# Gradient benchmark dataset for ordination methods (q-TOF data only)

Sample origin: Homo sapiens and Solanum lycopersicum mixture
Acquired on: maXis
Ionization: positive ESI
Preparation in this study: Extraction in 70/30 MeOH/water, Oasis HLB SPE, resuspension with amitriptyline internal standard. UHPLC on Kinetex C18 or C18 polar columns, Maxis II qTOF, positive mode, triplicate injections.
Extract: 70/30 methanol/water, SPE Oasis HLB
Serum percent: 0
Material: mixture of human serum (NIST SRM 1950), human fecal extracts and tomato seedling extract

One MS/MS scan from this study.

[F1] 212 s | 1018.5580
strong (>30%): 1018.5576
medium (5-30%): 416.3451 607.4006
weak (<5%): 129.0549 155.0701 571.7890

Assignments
F1 (1018.5580): The ion is C50H84NO20+.
Annotated peaks: m/z 1018.5576 precursor; m/z 416.3451 C31H44+•; m/z 155.0701 C8H11O3+; m/z 129.0549 C6H9O3+
